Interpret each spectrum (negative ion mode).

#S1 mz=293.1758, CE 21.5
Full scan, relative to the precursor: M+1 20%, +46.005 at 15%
71.012 (7), 220.146 (8), 221.154 (64, C14H21O2- (C3H4O2 lost)), 236.105 (100, C13H16O4-•), 293.176 (45, C17H25O4- precursor)
Annotation: Composition C17H25O4-; not identified further. Eluted at 1.0 min.

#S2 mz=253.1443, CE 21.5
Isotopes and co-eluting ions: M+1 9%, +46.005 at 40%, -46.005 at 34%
134.894 (5), 207.138 (4, C13H19O2- (CH2O2 lost)), 209.133 (2), 209.154 (70, C13H21O2- (CO2 lost)), 253.144 (100, C14H21O4- precursor)
Annotation: Composition C14H21O4-; not identified further. Eluted at 1.2 min.

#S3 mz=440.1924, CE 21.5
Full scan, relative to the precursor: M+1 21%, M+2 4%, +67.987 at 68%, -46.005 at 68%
225.998 (3), 294.170 (3), 334.166 (100, C18H24NO5- (C3H6O4 lost)), 394.187 (32, C20H28NO7- (CH2O2 lost))
Annotation: Composition C21H30NO9-; not identified further. Eluted at 1.2 min.

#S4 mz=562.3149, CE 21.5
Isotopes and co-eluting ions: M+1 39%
65.978 (3), 70.935 (21), 242.080 (5, C7H17NO6P-), 277.217 (99, C18H29O2-), 502.293 (100, C25H45NO7P- (C2H4O2 lost))
Annotation: Level 3: LPC 18:3 | C26H48NO7P | [M+HCOO]-. Eluted at 1.3 min.

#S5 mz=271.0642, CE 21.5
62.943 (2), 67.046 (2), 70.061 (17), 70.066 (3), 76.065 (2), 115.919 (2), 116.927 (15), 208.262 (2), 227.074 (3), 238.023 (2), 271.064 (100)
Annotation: No confident match or formula. Eluted at 1.5 min.

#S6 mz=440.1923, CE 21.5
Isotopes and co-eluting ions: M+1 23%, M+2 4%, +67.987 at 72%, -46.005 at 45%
294.171 (4), 334.166 (100, C18H24NO5- (C3H6O4 lost)), 394.187 (25, C20H28NO7- (CH2O2 lost))
Annotation: Composition C21H30NO9-; not identified further. Eluted at 1.6 min.

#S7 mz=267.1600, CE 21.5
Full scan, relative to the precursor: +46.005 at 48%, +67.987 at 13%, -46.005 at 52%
79.890 (8), 139.058 (9), 142.951 (10), 210.090 (12, C11H14O4-•), 221.154 (29, C14H21O2- (CH2O2 lost)), 267.160 (100, C15H23O4- precursor)
Annotation: Composition C15H23O4-; not identified further. Eluted at 1.6 min.

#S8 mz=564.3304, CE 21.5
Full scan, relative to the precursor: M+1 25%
56.036 (6), 242.080 (4, C7H17NO6P-), 279.233 (86, C18H31O2-), 504.309 (100, C25H47NO7P- (C2H4O2 lost))
Annotation: Level 3: LPC 18:2 | C26H50NO7P | [M+HCOO]-. The chain is known only by its carbons and double bonds. Eluted at 1.7 min.

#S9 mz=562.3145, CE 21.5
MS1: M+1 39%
70.974 (6), 70.978 (13), 277.217 (43, C18H29O2-), 502.294 (100, C25H45NO7P- (C2H4O2 lost)), 502.367 (5)
Annotation: LPC 18:3, C26H48NO7P, [M+HCOO]-; lysophosphatidylcholine by its class-specific fragments. Double-bond position and branching are not determined. Eluted at 1.7 min.

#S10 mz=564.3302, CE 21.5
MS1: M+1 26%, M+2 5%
56.036 (6), 279.233 (61, C18H31O2-), 504.309 (100, C25H47NO7P- (C2H4O2 lost))
Annotation: Fragments are those of a lysophosphatidylcholine. Mass fits LPC 18:2, C26H50NO7P, as [M+HCOO]-. Eluted at 1.9 min.

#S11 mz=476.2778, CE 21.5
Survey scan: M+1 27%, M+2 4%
196.038 (3), 279.233 (100, C18H31O2- (C5H12NO5P lost)), 476.278 (35, C23H43NO7P- precursor)
Annotation: LPE 18:2, C23H44NO7P, [M-H]-; lysophosphatidylethanolamine by its class-specific fragments. Double-bond position and branching are not determined. Eluted at 1.9 min.

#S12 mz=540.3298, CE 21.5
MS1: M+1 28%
105.098 (4), 255.232 (37), 262.293 (4), 341.182 (5), 407.015 (4), 480.309 (100, C23H47NO7P- (C2H4O2 lost)), 480.379 (5)
Annotation: Fragments are those of a lysophosphatidylcholine. Mass fits LPC 16:0, C24H50NO7P, as [M+HCOO]-. The spectrum gives chain length, not branching or attachment site. Eluted at 2.3 min.

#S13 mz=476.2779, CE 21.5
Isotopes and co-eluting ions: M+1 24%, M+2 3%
52.921 (4), 70.958 (4), 196.037 (9), 279.233 (100, C18H31O2- (C5H12NO5P lost)), 476.278 (73, C23H43NO7P- precursor)
Annotation: Lipid: LPE 18:2 (C23H44NO7P, [M-H]-). Double-bond position and branching are not determined. Eluted at 2.3 min.

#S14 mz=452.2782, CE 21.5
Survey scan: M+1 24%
51.056 (3), 86.065 (4), 99.110 (3), 128.972 (3), 176.218 (3), 196.038 (9, C5H11NO5P-), 255.233 (100, C16H31O2- (C5H12NO5P lost)), 452.278 (82, C21H43NO7P- precursor)
Annotation: Level 3: LPE 16:0 | C21H44NO7P | [M-H]-. The spectrum gives chain length, not branching or attachment site. Eluted at 2.4 min.

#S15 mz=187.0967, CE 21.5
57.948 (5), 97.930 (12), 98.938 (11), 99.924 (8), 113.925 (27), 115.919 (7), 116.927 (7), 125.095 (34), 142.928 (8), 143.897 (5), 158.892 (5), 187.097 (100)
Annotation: No annotation. Eluted at 2.5 min.

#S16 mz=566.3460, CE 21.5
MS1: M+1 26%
103.013 (4), 176.125 (4), 281.248 (54, C18H33O2-), 414.842 (4), 506.324 (100, C25H49NO7P- (C2H4O2 lost))
Annotation: Lipid: LPC 18:1 (C26H52NO7P, [M+HCOO]-). The chain is known only by its carbons and double bonds. Eluted at 2.6 min.

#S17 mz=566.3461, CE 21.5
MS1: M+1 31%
281.248 (37, C18H33O2-), 364.360 (4), 386.889 (3), 427.861 (4), 506.325 (100, C25H49NO7P- (C2H4O2 lost))
Annotation: Fragments are those of a lysophosphatidylcholine. Mass fits LPC 18:1, C26H52NO7P, as [M+HCOO]-. Eluted at 2.9 min.

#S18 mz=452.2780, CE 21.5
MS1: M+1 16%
70.877 (51), 187.013 (9), 191.839 (8), 196.038 (10, C5H11NO5P-), 221.944 (9), 255.233 (100, C16H31O2- (C5H12NO5P lost)), 286.044 (9), 452.278 (93, C21H43NO7P- precursor)
Annotation: Lipid: LPE 16:0 (C21H44NO7P, [M-H]-). Eluted at 3.0 min.

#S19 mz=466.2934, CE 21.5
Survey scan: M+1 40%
97.954 (4), 116.935 (3), 134.171 (4), 190.084 (4), 196.038 (6, C5H11NO5P-), 269.248 (76, C17H33O2- (C5H12NO5P lost)), 347.786 (4), 407.246 (4), 466.294 (100, C22H45NO7P- precursor)
Annotation: Lipid: LPE 17:0 (C22H46NO7P, [M-H]-). Eluted at 3.0 min.

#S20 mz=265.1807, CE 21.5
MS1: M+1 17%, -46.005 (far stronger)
92.113 (6), 219.175 (100, C15H23O- (CH2O2 lost)), 259.229 (8)
Annotation: Composition C16H25O3-; not identified further. Eluted at 3.0 min.

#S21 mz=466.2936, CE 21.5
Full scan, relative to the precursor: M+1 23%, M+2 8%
71.062 (5), 71.067 (8), 196.037 (8), 269.248 (97, C17H33O2- (C5H12NO5P lost)), 466.293 (100, C22H45NO7P- precursor)
Annotation: Fragments are those of a lysophosphatidylethanolamine. Mass fits LPE 17:0, C22H46NO7P, as [M-H]-. Eluted at 3.2 min.

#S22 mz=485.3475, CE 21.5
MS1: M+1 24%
62.034 (11), 111.080 (59), 173.080 (20), 214.938 (11), 229.108 (69, C11H17O5-), 247.118 (56, C11H19O6-), 255.233 (74, C16H31O2-), 394.829 (12), 457.213 (10), 485.347 (100, C27H49O7- precursor)
Annotation: Composition C27H49O7-; not identified further. Likely class: Glycerolipids. Eluted at 6.0 min.

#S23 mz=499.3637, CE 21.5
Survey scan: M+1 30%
125.096 (55), 131.004 (5), 187.096 (38), 243.124 (43, C12H19O5-), 255.233 (75, C16H31O2-), 261.135 (60, C12H21O6-), 499.364 (100, C28H51O7- precursor)
Annotation: Composition C28H51O7-; not identified further. Likely class: Glycerolipids. Eluted at 6.2 min.

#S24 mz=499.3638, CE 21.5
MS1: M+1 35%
70.057 (3), 84.990 (4), 125.096 (56), 187.097 (24, C9H15O4-), 243.124 (53, C12H19O5-), 255.233 (67, C16H31O2-), 259.865 (3), 261.134 (47, C12H21O6-), 292.889 (3), 391.447 (3), 499.364 (100, C28H51O7- precursor)
Annotation: Composition C28H51O7-; not identified further. Likely class: Glycerolipids. Eluted at 6.4 min.

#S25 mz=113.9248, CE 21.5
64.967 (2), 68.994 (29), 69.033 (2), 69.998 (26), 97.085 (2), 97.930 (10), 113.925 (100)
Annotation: Unassigned. Eluted at 6.6 min.

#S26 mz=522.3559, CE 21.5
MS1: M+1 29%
58.041 (7), 163.998 (3), 214.047 (5), 219.879 (4), 325.311 (76, C21H41O2- (C5H12NO5P lost)), 522.356 (100, C26H53NO7P- precursor)
Annotation: Fragments are those of a lysophosphatidylethanolamine. Mass fits LPE 21:0, C26H54NO7P, as [M-H]-. Eluted at 7.6 min.

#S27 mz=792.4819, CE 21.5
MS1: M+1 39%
247.169 (40, C16H23O2-), 277.217 (100, C18H29O2-), 358.830 (4), 469.707 (6), 472.247 (8, C23H39NO7P-), 732.461 (78, C41H67NO8P- (C2H4O2 lost))
Annotation: [M+HCOO]- of PC 16:4_18:3, C42H70NO8P (rule-based lipid annotation). Eluted at 7.6 min.

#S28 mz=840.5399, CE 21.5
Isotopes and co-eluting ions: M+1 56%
62.948 (10), 66.019 (10), 79.032 (10), 279.232 (72, C18H31O2-), 293.212 (37, C18H29O3-), 298.021 (11), 307.229 (35, C19H31O3-), 478.789 (11), 481.533 (11), 780.520 (100, C43H75NO9P- (C2H4O2 lost)), 794.535 (60, C44H77NO9P- (CH2O2 lost))
Annotation: Composition C45H79NO11P-; not identified further. Likely class: Glycerophospholipids. Eluted at 7.8 min.

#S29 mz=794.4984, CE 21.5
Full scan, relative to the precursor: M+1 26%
91.129 (6), 172.977 (6), 199.778 (5), 249.186 (41, C16H25O2-), 277.217 (100, C18H29O2-), 346.105 (6, C14H21NO7P-), 474.262 (8, C23H41NO7P-), 503.150 (6), 658.914 (6), 734.476 (92, C41H69NO8P- (C2H4O2 lost))
Annotation: Head-group and chain ions give phosphatidylcholine: PC 16:3_18:3, C42H72NO8P, [M+HCOO]-. Eluted at 8.2 min.

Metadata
Source: Solanum lycopersicum
Instrument: Thermo Q Exactive Plus Orbitrap
Preparation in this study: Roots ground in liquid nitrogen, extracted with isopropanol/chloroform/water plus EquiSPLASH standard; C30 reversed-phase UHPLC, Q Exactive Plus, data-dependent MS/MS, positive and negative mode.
Method: C30 reversed phase, negative mode
Strain: Moneymaker
Material: roots
Extract: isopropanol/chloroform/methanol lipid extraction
Treatment: hypoxia (48 h waterlogging)
Title: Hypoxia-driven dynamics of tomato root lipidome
